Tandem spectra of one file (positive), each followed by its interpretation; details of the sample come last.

{"spectrumId": 1, "selectedIonMz": 200.1646, "charge": "1+", "peaks": [[79.0545,66,"C6H7+"],[81.0701,999,"C6H9+"],[83.0858,76,"C6H11+"],[85.0650,507,"C5H9O+"],[91.0544,118,"C7H7+"],[93.0701,56,"C7H9+"],[95.0857,891,"C7H11+"],[97.0648,101,"C6H9O+"],[99.0805,118,"C6H11O+"],[105.0700,137,"C8H9+ (C3H13NO2 lost)"],[107.0858,67,"C8H11+ (C3H11NO2 lost)"],[119.0857,147,"C9H11+ (C2H11NO2 lost)"],[121.1013,130,"C9H13+ (C2H9NO2 lost)"],[123.0805,33],[123.1170,170,"C9H15+ (C2H7NO2 lost)"],[128.9512,37],[137.1328,99,"C10H17+ (CH5NO2 lost)"],[147.1170,613,"C11H15+ (2 H2O + NH3 lost)"],[165.1276,417,"C11H17O+ (H2O + NH3 lost)"],[182.1542,29],[183.1381,202,"C11H19O2+ (NH3 lost)"],[200.1649,79,"precursor"]]}
ID: Composition C11H22NO2+; not identified further. Estimated probability 0.96. Retention time: 578 s.

{"spectrumId": 2, "selectedIonMz": 327.2532, "charge": "1+", "peaks": [[79.0545,150,"C6H7+"],[81.0701,385,"C6H9+"],[85.1014,398,"C6H13+"],[93.0701,301,"C7H9+"],[95.0857,468,"C7H11+"],[97.1013,149,"C7H13+"],[98.9843,347],[107.0857,244,"C8H11+"],[113.0962,362,"C7H13O+"],[121.1013,757,"C9H13+"],[131.0857,164,"C10H11+"],[139.1119,723,"C9H15O+"],[147.1170,169,"C11H15+"],[149.0962,273,"C10H13O+"],[155.1068,244,"C9H15O2+"],[165.0548,239],[167.1069,159,"C10H15O2+"],[183.1381,339,"C11H19O2+"],[217.1433,357,"C11H21O4+"],[277.2166,999,"C18H29O2+ (CH6O2 lost)"],[295.2270,379,"C18H31O3+ (CH4O lost)"],[309.2428,411,"C19H33O3+ (H2O lost)"]]}
ID: Likely formula C19H34O4 ([M+H]+, ion C19H35O4+). Likely class: Fatty Acyls. Estimated probability 0.95. Retention time: 581 s.

{"spectrumId": 3, "selectedIonMz": 309.2426, "charge": "1+", "peaks": [[81.0701,350,"C6H9+"],[93.0701,342,"C7H9+"],[95.0493,231,"C6H7O+"],[95.0856,354,"C7H11+"],[99.0807,277,"C6H11O+"],[105.0700,231,"C8H9+"],[107.0857,326,"C8H11+"],[109.1013,238,"C8H13+"],[119.0858,242,"C9H11+"],[121.1013,337,"C9H13+"],[125.0964,197,"C8H13O+"],[133.0650,254,"C9H9O+"],[133.1013,229,"C10H13+"],[145.1014,190,"C11H13+"],[149.0964,283,"C10H13O+"],[151.1119,233,"C10H15O+"],[163.1118,188,"C11H15O+"],[165.1276,209,"C11H17O+"],[277.2165,999,"C18H29O2+ (CH4O lost)"],[291.1373,330],[291.1960,293],[309.2445,481,"precursor"]]}
ID: Composition C19H33O3+; not identified further. Likely class: Fatty Acyls. Estimated probability 1.00. Retention time: 581 s.

{"spectrumId": 4, "selectedIonMz": 197.1537, "charge": "1+", "peaks": [[81.0701,48,"C6H9+"],[83.0494,29,"C5H7O+"],[83.0857,47,"C6H11+"],[85.0286,9,"C4H5O2+"],[85.0650,9,"C5H9O+"],[95.0856,130,"C7H11+"],[97.1013,47,"C7H13+"],[109.0649,43,"C7H9O+ (C5H12O lost)"],[109.1013,56,"C8H13+ (C4H8O2 lost)"],[119.0858,8,"C9H11+ (C3H10O2 lost)"],[121.1011,8,"C9H13+ (C3H8O2 lost)"],[123.0805,143,"C8H11O+ (C4H10O lost)"],[126.0676,14],[127.0755,93,"C7H11O2+ (C5H10 lost)"],[137.0961,11,"C9H13O+ (C3H8O lost)"],[137.1326,13,"C10H17+ (C2H4O2 lost)"],[141.0910,54,"C8H13O2+ (C4H8 lost)"],[151.1483,57,"C11H19+ (CH2O2 lost)"],[165.0701,8],[179.1068,9],[179.1429,10,"C12H19O+ (H2O lost)"],[197.1537,999,"precursor"]]}
ID: Composition C12H21O2+; not identified further. Estimated probability 1.00. Retention time: 582 s.

{"spectrumId": 5, "selectedIonMz": 249.1851, "charge": "1+", "peaks": [[95.0856,322,"C7H11+"],[105.0700,170,"C8H9+"],[107.0857,161,"C8H11+"],[109.1013,225,"C8H13+"],[119.0856,331,"C9H11+"],[121.1013,174,"C9H13+"],[133.1013,469,"C10H13+"],[147.0806,163,"C10H11O+"],[147.1170,219,"C11H15+"],[157.1015,182],[161.0963,189,"C11H13O+ (C5H12O lost)"],[161.1327,625,"C12H17+ (C4H8O2 lost)"],[171.1170,262,"C13H15+ (C3H10O2 lost)"],[175.1120,296,"C12H15O+ (C4H10O lost)"],[175.1483,158,"C13H19+ (C3H6O2 lost)"],[189.1276,378,"C13H17O+ (C3H8O lost)"],[203.1433,340,"C14H19O+ (C2H6O lost)"],[203.1797,509,"C15H23+ (CH2O2 lost)"],[205.0861,396],[213.1641,171,"C16H21+ (2 H2O lost)"],[231.1746,999,"C16H23O+ (H2O lost)"],[249.1851,923,"precursor"]]}
ID: Likely formula C16H24O2 ([M+H]+, ion C16H25O2+). Estimated probability 0.80. Retention time: 583 s.

{"spectrumId": 6, "selectedIonMz": 295.2270, "charge": "1+", "peaks": [[81.0701,566,"C6H9+"],[83.0857,342,"C6H11+"],[85.0286,466,"C4H5O2+"],[93.0700,550,"C7H9+"],[95.0856,805,"C7H11+"],[105.0700,367,"C8H9+"],[107.0856,705,"C8H11+"],[109.1014,507,"C8H13+"],[119.0858,500,"C9H11+"],[121.1013,619,"C9H13+"],[125.0963,349,"C8H13O+"],[133.1013,482,"C10H13+"],[135.0808,349,"C9H11O+"],[147.1171,360,"C11H15+"],[167.1070,709,"C10H15O2+"],[175.1120,418],[221.1168,640],[245.1540,389],[263.1651,504],[277.1809,546],[277.2166,942,"C18H29O2+ (H2O lost)"],[295.2274,999,"precursor"]]}
ID: Composition C18H31O3+; not identified further. Estimated probability 1.00. Co-elutes with scan 2, which gives this ion as a fragment: possibly formed in the source. Retention time: 584 s.

{"spectrumId": 7, "selectedIonMz": 255.1957, "charge": "1+", "peaks": [[81.0702,303,"C6H9+"],[93.0701,615,"C7H9+"],[95.0857,437,"C7H11+"],[97.0650,320,"C6H9O+"],[107.0857,461,"C8H11+"],[109.1014,339,"C8H13+"],[119.0857,248,"C9H11+"],[121.1013,339,"C9H13+"],[125.0600,233,"C7H9O2+"],[135.1170,331,"C10H15+"],[153.0550,334],[153.1276,271,"C10H17O+"],[167.1071,273,"C10H15O2+ (C5H12O lost)"],[181.1226,999,"C11H17O2+ (C4H10O lost)"],[195.1017,431],[195.1379,222,"C12H19O2+ (C3H8O lost)"],[199.1331,705,"C11H19O3+ (C4H8 lost)"],[201.1640,339,"C15H21+ (3 H2O lost)"],[209.1903,905,"C14H25O+ (CH2O2 lost)"],[211.1483,221],[223.0966,373],[237.1852,887,"C15H25O2+ (H2O lost)"]]}
ID: Composition C15H27O3+; not identified further. Estimated probability 0.99. Retention time: 586 s.

{"spectrumId": 8, "selectedIonMz": 468.3091, "charge": "1+", "peaks": [[86.0966,178,"C5H12N+"],[104.1071,870,"C5H14NO+"],[124.9999,69,"C2H6O4P+"],[184.0736,999,"C5H15NO4P+"],[285.2428,28],[450.2985,94,"C22H45NO6P+ (H2O lost)"],[468.3094,186,"precursor"]]}
ID: LPC 14:0, C22H46NO7P, [M+H]+; lysophosphatidylcholine by its class-specific fragments. Retention time: 586 s.

{"spectrumId": 9, "selectedIonMz": 191.1795, "charge": "1+", "peaks": [[79.0545,75,"C6H7+"],[83.0858,172,"C6H11+"],[91.0543,157,"C7H7+"],[93.0701,246,"C7H9+ (C7H14 lost)"],[95.0857,143,"C7H11+ (C7H12 lost)"],[105.0700,173,"C8H9+ (C6H14 lost)"],[107.0857,554,"C8H11+ (C6H12 lost)"],[109.1014,97,"C8H13+ (C6H10 lost)"],[117.0699,137],[119.0857,287,"C9H11+ (C5H12 lost)"],[121.1013,502,"C9H13+ (C5H10 lost)"],[131.0857,337],[133.1014,174,"C10H13+ (C4H10 lost)"],[135.0807,75],[135.1170,999,"C10H15+ (C4H8 lost)"],[145.1014,141],[147.1171,57,"C11H15+ (C3H8 lost)"],[149.1328,154,"C11H17+ (C3H6 lost)"],[159.0808,61],[173.0968,69],[173.1328,143],[191.1795,339,"precursor"]]}
ID: Composition C14H23+; not identified further. Possibly formed in the source. Estimated probability 1.00. Retention time: 587 s.

{"spectrumId": 10, "selectedIonMz": 209.1902, "charge": "1+", "peaks": [[81.0702,404,"C6H9+"],[85.0650,311,"C5H9O+"],[93.0700,889,"C7H9+"],[95.0856,642,"C7H11+"],[105.0702,274,"C8H9+"],[107.0857,814,"C8H11+"],[109.1014,836,"C8H13+"],[121.1013,737,"C9H13+ (C5H12O lost)"],[123.1169,268,"C9H15+ (C5H10O lost)"],[131.0858,336],[133.1013,411],[135.0808,315],[135.1170,999,"C10H15+ (C4H10O lost)"],[149.0964,533],[149.1328,511,"C11H17+ (C3H8O lost)"],[151.1485,327,"C11H19+ (C3H6O lost)"],[153.0915,266],[163.1485,405,"C12H19+ (C2H6O lost)"],[173.1329,281],[191.1433,407],[191.1796,372,"C14H23+ (H2O lost)"],[209.1897,989,"precursor"]]}
ID: Composition C14H25O+; not identified further. Estimated probability 1.00. Co-elutes with scan 7, which gives this ion as a fragment: possibly formed in the source. Retention time: 588 s.

{"spectrumId": 11, "selectedIonMz": 318.2067, "charge": "1+", "peaks": [[81.0702,66,"C6H9+"],[83.0494,76,"C5H7O+"],[95.0855,86,"C7H11+"],[101.0599,353,"C5H9O2+"],[102.0632,97],[107.0855,80,"C8H11+"],[113.0600,81,"C6H9O2+"],[119.0858,75,"C9H11+"],[135.0809,82,"C9H11O+"],[149.0965,82,"C10H13O+"],[157.1015,71,"C12H13+"],[171.1171,163,"C13H15+"],[185.0964,108,"C13H13O+"],[186.1047,83],[199.1120,165,"C14H15O+"],[218.1377,75],[223.1697,82,"C14H23O2+ (C5H5NO lost)"],[241.1613,76],[255.1755,79,"C18H23O+ (CH5NO2 lost)"],[277.1780,73],[283.1696,999,"C19H23O2+ (H2O + NH3 lost)"],[301.1799,209,"C19H25O3+ (NH3 lost)"]]}
ID: Composition C19H28NO3+; not identified further. Estimated probability 1.00. Retention time: 589 s.

{"spectrumId": 12, "selectedIonMz": 518.3250, "charge": "1+", "peaks": [[86.0966,148,"C5H12N+"],[104.1071,376,"C5H14NO+"],[125.0001,68,"C2H6O4P+"],[184.0736,999,"C5H15NO4P+"],[500.3153,39],[518.3246,73,"precursor"]]}
ID: Fragments are those of a lysophosphatidylcholine. Mass fits LPC 18:3, C26H48NO7P, as [M+H]+. Double-bond position and branching are not determined. Retention time: 590 s.

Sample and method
Source given for the study: environmental samples
Mass spectrometer: Q Exactive
Study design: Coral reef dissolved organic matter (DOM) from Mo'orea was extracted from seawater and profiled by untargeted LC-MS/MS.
Material: seawater DOM (PPL extract)
Method: Q Exactive LC-MS/MS, PPL extract
Setting: coral reef, Mo'orea
Dataset: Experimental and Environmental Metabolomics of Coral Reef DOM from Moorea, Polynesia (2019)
